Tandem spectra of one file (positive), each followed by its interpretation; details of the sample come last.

{"id": "S1", "precursor": 627.1551, "z": "1+", "mz": [103.0392, 261.0389, 273.0389, 285.0389, 303.0495, 327.0493, 351.0494, 369.0601, 387.0709, 429.0814, 447.0919, 465.1022, 609.1434, 627.1545], "abundance": [7, 4, 16, 60, 74, 52, 25, 34, 10, 30, 38, 100, 5, 24], "annotation": ["C4H7O3+", "C13H9O6+", "C14H9O6+", "C15H9O6+", "C15H11O7+", "C17H11O7+", "", "C19H13O8+", "C19H15O9+", "C21H17O10+ (C6H14O7 lost)", "C21H19O11+ (C6H12O6 lost)", "C21H21O12+ (C6H10O5 lost)", "C27H29O16+ (H2O lost)", "precursor"]}
Result: C27H31O17+; most likely C27H30O17 as [M+H]+. No structure assigned. Class: Benzopyrans. Confidence 0.95. Elutes at 230 s.

{"id": "S2", "precursor": 479.1183, "z": "1+", "mz": [317.0651, 329.0650, 355.0807, 359.0755, 369.0966, 383.0754, 395.0751, 397.0921, 407.0757, 413.0863, 425.0860, 443.0965, 461.1070], "abundance": [21, 100, 5, 46, 12, 55, 7, 6, 16, 22, 29, 34, 11], "annotation": ["C16H13O7+ (C6H10O5 lost)", "C17H13O7+ (C5H10O5 lost)", "C19H15O7+ (C3H8O5 lost)", "C18H15O8+ (C4H8O4 lost)", "C20H17O7+ (C2H6O5 lost)", "C20H15O8+ (C2H8O4 lost)", "C21H15O8+ (CH8O4 lost)", "C21H17O8+ (CH6O4 lost)", "C22H15O8+ (H8O4 lost)", "C21H17O9+ (CH6O3 lost)", "C22H17O9+ (3 H2O lost)", "C22H19O10+ (2 H2O lost)", "C22H21O11+ (H2O lost)"]}
Result: Composition C22H23O12+; not identified further. Class: Flavonoids. Confidence 1.00. Elutes at 234 s.

{"id": "S3", "precursor": 455.0822, "z": "1+", "mz": [287.0179, 289.0338, 305.0289, 317.0288, 335.0397, 341.0288, 353.0279, 359.0384, 371.0395, 383.0398, 401.0500, 419.0601, 437.0716, 455.0825], "abundance": [27, 100, 26, 76, 71, 55, 21, 25, 32, 23, 41, 33, 33, 28], "annotation": ["", "C14H9O7+ (C5H10O6 lost)", "C14H9O8+ (C5H10O5 lost)", "C15H9O8+ (C4H10O5 lost)", "C15H11O9+ (C4H8O4 lost)", "C17H9O8+ (C2H10O5 lost)", "", "C17H11O9+ (C2H8O4 lost)", "C18H11O9+ (CH8O4 lost)", "C19H11O9+ (H8O4 lost)", "C19H13O10+ (3 H2O lost)", "C19H15O11+ (2 H2O lost)", "C19H17O12+ (H2O lost)", "precursor"]}
Result: C19H19O13+; most likely C19H18O13 as [M+H]+. No structure assigned. Confidence 0.95. Elutes at 234 s.

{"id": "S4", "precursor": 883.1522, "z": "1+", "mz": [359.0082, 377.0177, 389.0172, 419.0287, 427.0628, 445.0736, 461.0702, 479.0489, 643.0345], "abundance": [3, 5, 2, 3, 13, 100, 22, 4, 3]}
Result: No confident match or formula. Elutes at 232 s.

{"id": "S5", "precursor": 627.1553, "z": "1+", "mz": [103.0394, 273.0388, 285.0389, 303.0494, 327.0493, 351.0491, 369.0597, 387.0706, 429.0811, 447.0917, 465.1022, 489.1030, 609.1434, 627.1552], "abundance": [6, 15, 54, 69, 47, 24, 30, 9, 26, 33, 100, 4, 5, 25], "annotation": ["C4H7O3+", "C14H9O6+", "C15H9O6+", "C15H11O7+", "C17H11O7+", "", "C19H13O8+", "C19H15O9+", "C21H17O10+ (C6H14O7 lost)", "C21H19O11+ (C6H12O6 lost)", "C21H21O12+ (C6H10O5 lost)", "C23H21O12+ (C4H10O5 lost)", "C27H29O16+ (H2O lost)", "precursor"]}
Result: C27H31O17+; most likely C27H30O17 as [M+H]+. No structure assigned. Class: Benzopyrans. Confidence 0.95. Elutes at 233 s.

{"id": "S6", "precursor": 627.1553, "z": "1+", "mz": [85.0288, 103.0392, 273.0388, 285.0389, 303.0495, 327.0494, 351.0496, 369.0599, 387.0703, 429.0811, 447.0917, 465.1022, 609.1426, 627.1545], "abundance": [5, 6, 16, 58, 70, 43, 23, 35, 9, 27, 36, 100, 4, 23], "annotation": ["C4H5O2+", "C4H7O3+", "C14H9O6+", "C15H9O6+", "C15H11O7+", "C17H11O7+", "", "C19H13O8+", "C19H15O9+", "C21H17O10+ (C6H14O7 lost)", "C21H19O11+ (C6H12O6 lost)", "C21H21O12+ (C6H10O5 lost)", "C27H29O16+ (H2O lost)", "precursor"]}
Result: C27H31O17+; most likely C27H30O17 as [M+H]+. No structure assigned. Class: Benzopyrans. Confidence 0.95. Elutes at 232 s.

{"id": "S7", "precursor": 463.1235, "z": "1+", "mz": [301.0702, 313.0700, 339.0859, 343.0807, 353.1013, 367.0807, 379.0807, 381.0963, 391.0805, 397.0912, 409.0910, 427.1018, 445.1122], "abundance": [2, 100, 7, 46, 12, 52, 7, 5, 15, 20, 25, 29, 8], "annotation": ["", "C17H13O6+ (C5H10O5 lost)", "C19H15O6+ (C3H8O5 lost)", "C18H15O7+ (C4H8O4 lost)", "C20H17O6+ (C2H6O5 lost)", "C20H15O7+ (C2H8O4 lost)", "C21H15O7+ (CH8O4 lost)", "C21H17O7+ (CH6O4 lost)", "C22H15O7+ (H8O4 lost)", "C21H17O8+ (CH6O3 lost)", "C22H17O8+ (3 H2O lost)", "C22H19O9+ (2 H2O lost)", "C22H21O10+ (H2O lost)"]}
Result: Composition C22H23O11+; not identified further. Class: Flavonoids. Confidence 1.00. Elutes at 232 s.

{"id": "S8", "precursor": 479.1183, "z": "1+", "mz": [329.0651, 355.0813, 359.0753, 369.0962, 383.0755, 395.0745, 397.0911, 407.0753, 413.0865, 425.0860, 443.0967, 461.1069], "abundance": [100, 5, 48, 13, 53, 7, 6, 15, 23, 29, 34, 11], "annotation": ["C17H13O7+ (C5H10O5 lost)", "C19H15O7+ (C3H8O5 lost)", "C18H15O8+ (C4H8O4 lost)", "C20H17O7+ (C2H6O5 lost)", "C20H15O8+ (C2H8O4 lost)", "C21H15O8+ (CH8O4 lost)", "C21H17O8+ (CH6O4 lost)", "C22H15O8+ (H8O4 lost)", "C21H17O9+ (CH6O3 lost)", "C22H17O9+ (3 H2O lost)", "C22H19O10+ (2 H2O lost)", "C22H21O11+ (H2O lost)"]}
Result: Composition C22H23O12+; not identified further. Class: Flavonoids. Confidence 1.00. Elutes at 231 s.

{"id": "S9", "precursor": 479.1183, "z": "1+", "mz": [283.2017, 317.0652, 329.0650, 355.0801, 359.0756, 369.0965, 383.0757, 395.0757, 397.0909, 407.0756, 413.0862, 425.0858, 443.0964, 461.1070], "abundance": [3, 4, 100, 6, 45, 12, 51, 8, 6, 13, 24, 27, 32, 11], "annotation": ["", "C16H13O7+ (C6H10O5 lost)", "C17H13O7+ (C5H10O5 lost)", "C19H15O7+ (C3H8O5 lost)", "C18H15O8+ (C4H8O4 lost)", "C20H17O7+ (C2H6O5 lost)", "C20H15O8+ (C2H8O4 lost)", "C21H15O8+ (CH8O4 lost)", "C21H17O8+ (CH6O4 lost)", "C22H15O8+ (H8O4 lost)", "C21H17O9+ (CH6O3 lost)", "C22H17O9+ (3 H2O lost)", "C22H19O10+ (2 H2O lost)", "C22H21O11+ (H2O lost)"]}
Result: Composition C22H23O12+; not identified further. Class: Flavonoids. Confidence 1.00. Elutes at 232 s.

{"id": "S10", "precursor": 463.1232, "z": "1+", "mz": [301.0704, 313.0700, 339.0858, 343.0806, 353.1013, 367.0806, 379.0804, 381.0964, 391.0804, 397.0912, 409.0910, 427.1017, 445.1123], "abundance": [2, 100, 6, 46, 12, 50, 7, 5, 14, 20, 26, 27, 8], "annotation": ["", "C17H13O6+ (C5H10O5 lost)", "C19H15O6+ (C3H8O5 lost)", "C18H15O7+ (C4H8O4 lost)", "C20H17O6+ (C2H6O5 lost)", "C20H15O7+ (C2H8O4 lost)", "C21H15O7+ (CH8O4 lost)", "C21H17O7+ (CH6O4 lost)", "C22H15O7+ (H8O4 lost)", "C21H17O8+ (CH6O3 lost)", "C22H17O8+ (3 H2O lost)", "C22H19O9+ (2 H2O lost)", "C22H21O10+ (H2O lost)"]}
Result: Composition C22H23O11+; not identified further. Class: Flavonoids. Confidence 1.00. Elutes at 230 s.

{"id": "S11", "precursor": 463.1237, "z": "1+", "mz": [301.0704, 313.0701, 339.0858, 343.0807, 353.1013, 367.0807, 379.0804, 381.0960, 391.0806, 397.0913, 409.0911, 427.1019, 445.1120], "abundance": [2, 100, 6, 45, 11, 53, 8, 6, 15, 21, 25, 28, 8], "annotation": ["", "C17H13O6+ (C5H10O5 lost)", "C19H15O6+ (C3H8O5 lost)", "C18H15O7+ (C4H8O4 lost)", "C20H17O6+ (C2H6O5 lost)", "C20H15O7+ (C2H8O4 lost)", "C21H15O7+ (CH8O4 lost)", "C21H17O7+ (CH6O4 lost)", "C22H15O7+ (H8O4 lost)", "C21H17O8+ (CH6O3 lost)", "C22H17O8+ (3 H2O lost)", "C22H19O9+ (2 H2O lost)", "C22H21O10+ (H2O lost)"]}
Result: Composition C22H23O11+; not identified further. Class: Flavonoids. Confidence 1.00. Elutes at 233 s.

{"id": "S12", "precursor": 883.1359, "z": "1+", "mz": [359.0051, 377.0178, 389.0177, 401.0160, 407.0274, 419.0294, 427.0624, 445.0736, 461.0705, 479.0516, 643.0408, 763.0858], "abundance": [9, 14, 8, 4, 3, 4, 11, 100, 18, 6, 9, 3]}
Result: Unknown. Elutes at 231 s.

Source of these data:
Sample origin: Iris germanica
Acquired on: Orbitrap Fusion
This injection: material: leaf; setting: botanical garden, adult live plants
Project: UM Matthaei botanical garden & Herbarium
